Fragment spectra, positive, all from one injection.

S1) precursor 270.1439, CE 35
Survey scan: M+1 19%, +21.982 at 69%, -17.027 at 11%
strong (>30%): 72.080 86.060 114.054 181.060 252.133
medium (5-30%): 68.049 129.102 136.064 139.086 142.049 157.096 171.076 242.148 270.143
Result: Ion C12H20N3O4+, likely [M+H]+ of C12H19N3O4; structure open. Likely class: Carboxylic acids and derivatives. Retention time: 251 s.
Peak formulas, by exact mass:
270.143 C12H20N3O4+ precursor
252.133 C12H18N3O3+
242.148 C11H20N3O3+
181.060 C8H9N2O3+
171.076 C7H11N2O3+
157.096 C7H13N2O2+
142.049 C6H8NO3+
139.086 C7H11N2O+
129.102 C6H13N2O+
114.054 C5H8NO2+
86.060 C4H8NO+
72.080 C4H10N+
68.049 C4H6N+

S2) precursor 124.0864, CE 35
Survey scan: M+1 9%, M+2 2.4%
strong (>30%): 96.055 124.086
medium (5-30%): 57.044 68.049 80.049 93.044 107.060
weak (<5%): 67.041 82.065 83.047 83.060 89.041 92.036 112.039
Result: The ion is C6H10N3+. Retention time: 256 s.
Peak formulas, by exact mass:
124.086 C6H10N3+ precursor
107.060 C6H7N2+
96.055 C4H6N3+
93.044 C5H5N2+
92.036 C5H4N2+•
83.060 C4H7N2+
82.065 C5H8N+
80.049 C5H6N+
68.049 C4H6N+
57.044 C2H5N2+

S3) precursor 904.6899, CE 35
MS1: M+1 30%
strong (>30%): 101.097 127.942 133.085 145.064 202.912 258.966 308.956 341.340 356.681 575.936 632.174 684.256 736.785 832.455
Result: Unassigned. Retention time: 257 s.

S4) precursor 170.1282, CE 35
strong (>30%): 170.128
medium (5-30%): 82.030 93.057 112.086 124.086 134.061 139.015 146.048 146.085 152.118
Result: Ion C8H16N3O+, likely [M+H]+ of C8H15N3O; structure open. Retention time: 258 s.
Peak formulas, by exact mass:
170.128 C8H16N3O+ precursor
152.118 C8H14N3+
124.086 C6H10N3+
112.086 C5H10N3+
93.057 C6H7N+•

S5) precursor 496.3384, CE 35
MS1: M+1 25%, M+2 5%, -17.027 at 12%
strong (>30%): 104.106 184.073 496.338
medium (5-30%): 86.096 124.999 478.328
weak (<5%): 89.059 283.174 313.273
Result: Lipid: LPC 16:0 (C24H50NO7P, [M+H]+). Retention time: 259 s.
Peak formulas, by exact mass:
496.338 C24H51NO7P+ precursor
478.328 C24H49NO6P+
184.073 C5H15NO4P+
124.999 C2H6O4P+
104.106 C5H14NO+
86.096 C5H12N+

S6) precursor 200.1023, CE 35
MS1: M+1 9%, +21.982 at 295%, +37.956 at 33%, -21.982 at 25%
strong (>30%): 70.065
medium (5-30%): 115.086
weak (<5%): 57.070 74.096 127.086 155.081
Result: Ion C8H14N3O3+, likely [M+H]+ of C8H13N3O3; structure open. Likely class: Carboxylic acids and derivatives. Retention time: 267 s.
Structure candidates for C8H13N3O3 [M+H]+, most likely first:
1-(2-formamidoacetyl)pyrrolidine-2-carboxamide, NC(=O)C1CCCN1C(=O)CNC=O 42%
none of these 58%
Peak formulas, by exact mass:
115.086 C5H11N2O+
70.065 C4H8N+

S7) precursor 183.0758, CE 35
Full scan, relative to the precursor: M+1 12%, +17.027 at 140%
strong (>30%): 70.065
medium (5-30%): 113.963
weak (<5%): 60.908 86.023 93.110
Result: The ion is C8H11N2O3+. Retention time: 267 s.
Peak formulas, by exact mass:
70.065 C4H8N+

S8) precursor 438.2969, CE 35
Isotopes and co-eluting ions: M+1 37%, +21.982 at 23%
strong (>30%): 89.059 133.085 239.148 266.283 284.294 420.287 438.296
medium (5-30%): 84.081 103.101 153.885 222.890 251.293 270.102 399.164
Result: [M+H]+ of LPE O-16:1, C21H44NO6P. Retention time: 270 s.
Peak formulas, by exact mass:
438.296 C21H45NO6P+ precursor
284.294 C18H38NO+
266.283 C18H36N+
84.081 C5H10N+

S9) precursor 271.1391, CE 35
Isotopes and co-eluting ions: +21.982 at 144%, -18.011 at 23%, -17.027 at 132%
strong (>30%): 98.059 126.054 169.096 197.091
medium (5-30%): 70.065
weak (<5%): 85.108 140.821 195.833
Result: Ion C11H19N4O4+, likely [M+H]+ of C11H18N4O4; structure open. Likely class: Carboxylic acids and derivatives. Retention time: 270 s.
Structure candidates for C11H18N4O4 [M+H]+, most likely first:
CC(NC(=O)C1CCCN1C=O)C(=O)NCC(N)=O (in silico) 15%
none of these 85%
Peak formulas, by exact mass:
197.091 C9H13N2O3+
169.096 C8H13N2O2+
126.054 C6H8NO2+
98.059 C5H8NO+
70.065 C4H8N+

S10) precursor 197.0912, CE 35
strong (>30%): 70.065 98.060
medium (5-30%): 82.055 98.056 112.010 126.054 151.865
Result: The ion is C9H13N2O3+. Retention time: 272 s.
Peak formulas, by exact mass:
126.054 C6H8NO2+
98.060 C5H8NO+
70.065 C4H8N+

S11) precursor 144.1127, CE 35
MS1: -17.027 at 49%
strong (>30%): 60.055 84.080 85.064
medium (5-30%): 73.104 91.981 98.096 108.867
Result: Ion C6H14N3O+, likely [M+H]+ of C6H13N3O; structure open. Retention time: 275 s.
Structure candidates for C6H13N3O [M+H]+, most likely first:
2-(4-oxopentyl)guanidine, CC(=O)CCCN=C(N)N 28%
none of these 72%
Peak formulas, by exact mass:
85.064 C5H9O+
84.080 C5H10N+

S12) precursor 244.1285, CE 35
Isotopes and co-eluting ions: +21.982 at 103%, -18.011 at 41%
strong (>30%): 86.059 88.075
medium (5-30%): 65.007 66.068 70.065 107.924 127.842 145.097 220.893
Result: The ion is C10H18N3O4+. Retention time: 278 s.
Structure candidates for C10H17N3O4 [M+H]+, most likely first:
CC(=O)NCC(=O)NCC(=O)N1CCOCC1 (in silico) 14%
none of these 86%
Peak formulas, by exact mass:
145.097 C6H13N2O2+
88.075 C4H10NO+
86.059 C4H8NO+
70.065 C4H8N+

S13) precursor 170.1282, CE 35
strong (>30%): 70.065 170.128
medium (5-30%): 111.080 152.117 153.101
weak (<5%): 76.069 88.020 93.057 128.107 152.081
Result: The ion is C8H16N3O+. Retention time: 281 s.
Peak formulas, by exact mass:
170.128 C8H16N3O+ precursor
153.101 C8H13N2O+
152.117 C8H14N3+
128.107 C7H14NO+
111.080 C7H11O+
70.065 C4H8N+

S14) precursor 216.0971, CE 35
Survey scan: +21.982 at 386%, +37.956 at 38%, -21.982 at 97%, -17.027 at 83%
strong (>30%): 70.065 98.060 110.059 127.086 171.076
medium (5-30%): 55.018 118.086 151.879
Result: Ion C8H14N3O4+, likely [M+H]+ of C8H13N3O4; structure open. Retention time: 282 s.
Peak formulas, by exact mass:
171.076 C7H11N2O3+
127.086 C6H11N2O+
118.086 C5H12NO2+
110.059 C6H8NO+
98.060 C5H8NO+
70.065 C4H8N+
55.018 C3H3O+

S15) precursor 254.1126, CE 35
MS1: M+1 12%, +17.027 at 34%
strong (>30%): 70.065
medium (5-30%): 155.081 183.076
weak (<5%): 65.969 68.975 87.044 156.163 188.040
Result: The ion is C11H16N3O4+. Likely class: Carboxylic acids and derivatives. Retention time: 284 s.
Peak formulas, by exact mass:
183.076 C8H11N2O3+
155.081 C7H11N2O2+
87.044 C4H7O2+
70.065 C4H8N+

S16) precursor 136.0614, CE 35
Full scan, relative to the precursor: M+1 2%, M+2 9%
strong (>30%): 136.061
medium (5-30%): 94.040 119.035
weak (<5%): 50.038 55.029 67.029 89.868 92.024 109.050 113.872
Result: [M+H]+, C5H5N5, Nc1ncnc2[nH]cnc12, Adenine [level 2]. Belongs to Organoheterocyclic compounds > Imidazopyrimidines. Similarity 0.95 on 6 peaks. Retention time: 286 s.
Peak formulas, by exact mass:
136.061 C5H6N5+ precursor
119.035 C5H3N4+
109.050 C4H5N4+
94.040 C4H4N3+
92.024 C4H2N3+
67.029 C3H3N2+
55.029 C2H3N2+

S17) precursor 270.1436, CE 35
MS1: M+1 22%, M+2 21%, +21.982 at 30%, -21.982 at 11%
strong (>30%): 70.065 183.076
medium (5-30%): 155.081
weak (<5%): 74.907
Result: Ion C12H20N3O4+, likely [M+H]+ of C12H19N3O4; structure open. Likely class: Carboxylic acids and derivatives. Retention time: 289 s.
Peak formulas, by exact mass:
183.076 C8H11N2O3+
155.081 C7H11N2O2+
70.065 C4H8N+

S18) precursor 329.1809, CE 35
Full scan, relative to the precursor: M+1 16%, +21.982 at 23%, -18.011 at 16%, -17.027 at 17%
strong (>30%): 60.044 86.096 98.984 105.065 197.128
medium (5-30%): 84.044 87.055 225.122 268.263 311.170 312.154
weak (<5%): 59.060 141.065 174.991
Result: Ion C14H25N4O5+, likely [M+H]+ of C14H24N4O5; structure open. Retention time: 291 s.
Structure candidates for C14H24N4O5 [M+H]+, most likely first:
CC(C)CC(NC(=O)C1CCC(=O)N1)C(=O)NC(CO)C(N)=O (in silico) 15%
none of these 85%
Peak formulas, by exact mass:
312.154 C14H22N3O5+
311.170 C14H23N4O4+
225.122 C11H17N2O3+
197.128 C10H17N2O2+
105.065 C3H9N2O2+
87.055 C3H7N2O+
86.096 C5H12N+
84.044 C4H6NO+
60.044 C2H6NO+

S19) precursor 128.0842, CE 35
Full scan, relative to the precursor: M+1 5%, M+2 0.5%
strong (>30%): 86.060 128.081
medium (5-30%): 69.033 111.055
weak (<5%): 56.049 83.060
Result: Ion C5H10N3O+, likely [M+H]+ of C5H9N3O; structure open. Retention time: 292 s.
Structure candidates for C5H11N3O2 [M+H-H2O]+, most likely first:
4-guanidinobutanoic acid, NC(N)=NCCCC(=O)O 11%
none of these 89%
Peak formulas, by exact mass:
128.081 C5H10N3O+ precursor
111.055 C5H7N2O+
86.060 C4H8NO+
83.060 C4H7N2+
69.033 C4H5O+

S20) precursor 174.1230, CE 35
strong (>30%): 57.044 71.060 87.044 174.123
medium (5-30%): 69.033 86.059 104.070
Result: Ion C7H16N3O2+, likely [M+H]+ of C7H15N3O2; structure open. Likely class: Carboxylic acids and derivatives. Retention time: 295 s.
Structure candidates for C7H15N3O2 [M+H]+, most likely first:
CN=C(NC)NCCCC(=O)O (in silico) 21%
none of these 79%
Peak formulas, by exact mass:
174.123 C7H16N3O2+ precursor
104.070 C4H10NO2+
87.044 C4H7O2+
86.059 C4H8NO+
71.060 C3H7N2+
69.033 C4H5O+
57.044 C2H5N2+

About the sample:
Species: Homo sapiens
Mass spectrometer: Obitrap ID-X Tribrid
Sample: method: HILIC, positive ESI, metabolomics; clinical group: deceased body donor; decomposition stage: Fresh; material: tibial bone; time: 2-10 days (fresh, pre-placement)
Dataset: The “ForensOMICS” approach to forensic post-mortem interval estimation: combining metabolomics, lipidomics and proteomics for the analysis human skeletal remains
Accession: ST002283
